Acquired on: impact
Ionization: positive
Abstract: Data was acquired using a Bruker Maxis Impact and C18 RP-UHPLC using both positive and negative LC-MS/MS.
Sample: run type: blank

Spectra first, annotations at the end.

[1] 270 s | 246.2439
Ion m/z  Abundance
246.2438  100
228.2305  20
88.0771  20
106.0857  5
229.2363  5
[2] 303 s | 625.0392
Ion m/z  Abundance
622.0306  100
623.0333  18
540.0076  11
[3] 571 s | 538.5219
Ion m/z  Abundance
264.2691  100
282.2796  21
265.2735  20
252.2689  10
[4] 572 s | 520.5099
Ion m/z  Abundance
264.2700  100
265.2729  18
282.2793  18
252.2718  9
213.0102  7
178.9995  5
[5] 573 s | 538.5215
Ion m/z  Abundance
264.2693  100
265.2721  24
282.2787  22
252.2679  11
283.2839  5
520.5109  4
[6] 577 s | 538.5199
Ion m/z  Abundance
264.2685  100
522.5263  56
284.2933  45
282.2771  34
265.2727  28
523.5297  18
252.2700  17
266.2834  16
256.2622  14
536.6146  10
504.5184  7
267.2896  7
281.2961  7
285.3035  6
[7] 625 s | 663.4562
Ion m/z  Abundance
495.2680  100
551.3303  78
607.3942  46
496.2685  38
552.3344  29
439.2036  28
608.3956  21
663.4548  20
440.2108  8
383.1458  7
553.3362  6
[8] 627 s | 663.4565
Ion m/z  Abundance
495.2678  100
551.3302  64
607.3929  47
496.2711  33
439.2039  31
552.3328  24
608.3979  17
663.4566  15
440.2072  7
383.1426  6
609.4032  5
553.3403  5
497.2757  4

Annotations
1 (246.2439): Ion formula C14H32NO2+; adduct and structure open. Likely class: Fatty Acyls. Confidence 1.00.
Peak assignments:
- m/z 228.2305 C14H30NO+ (H2O lost)
- m/z 246.2438 precursor
2 (625.0392): Unassigned.
3 (538.5219): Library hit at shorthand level: Cer 18:1;O2/16:0 | C34H67NO3 | [M+H]+. Compound class: ceramide.
Peak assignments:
- m/z 252.2689 C17H34N+
- m/z 264.2691 C18H34N+
- m/z 282.2796 C18H36NO+
4 (520.5099): ceramide; Cer 18:1;O2/16:0; C34H67NO3; [M+H-H2O]+. Double-bond positions are not determined.
Peak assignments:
- m/z 264.2700 C18H34N+
- m/z 282.2793 C18H36NO+
5 (538.5215): Cer 18:1;O2/16:0, C34H67NO3, [M+H]+; ceramide by its class-specific fragments.
Peak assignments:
- m/z 252.2679 C17H34N+
- m/z 264.2693 C18H34N+
- m/z 282.2787 C18H36NO+
- m/z 520.5109 C34H66NO2+ (H2O lost)
6 (538.5199): Head-group and chain ions give ceramide: Cer 18:1;O2/16:0, C34H67NO3, [M+H]+. Double-bond positions are not determined.
Peak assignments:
- m/z 252.2700 C17H34N+
- m/z 256.2622 C16H34NO+
- m/z 264.2685 C18H34N+
- m/z 266.2834 C18H36N+
- m/z 282.2771 C18H36NO+
- m/z 284.2933 C18H38NO+
7 (663.4562): [M+H]+ of Tris(2,4-di-tert-butylphenyl)phosphate (C42H63O4P); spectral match. CC(C)(C)c1ccc(OP(=O)(Oc2ccc(C(C)(C)C)cc2C(C)(C)C)Oc2ccc(C(C)(C)C)cc2C(C)(C)C)c(C(C)(C)C)c1.
Peak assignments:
- m/z 439.2036 C26H32O4P+
- m/z 495.2680 C30H40O4P+
- m/z 551.3303 C34H48O4P+
- m/z 607.3942 C38H56O4P+ (C4H8 lost)
- m/z 663.4548 precursor
8 (663.4565): Neutral formula C42H63O4P ([M+H]+); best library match Tris(2,4-di-tert-butylphenyl)phosphate, SMILES CC(C)(C)c1ccc(OP(=O)(Oc2ccc(C(C)(C)C)cc2C(C)(C)C)Oc2ccc(C(C)(C)C)cc2C(C)(C)C)c(C(C)(C)C)c1.
Peak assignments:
- m/z 383.1426 C22H24O4P+
- m/z 439.2039 C26H32O4P+
- m/z 495.2678 C30H40O4P+
- m/z 551.3302 C34H48O4P+
- m/z 553.3403 C34H50O4P+
- m/z 607.3929 C38H56O4P+ (C4H8 lost)
- m/z 663.4566 precursor
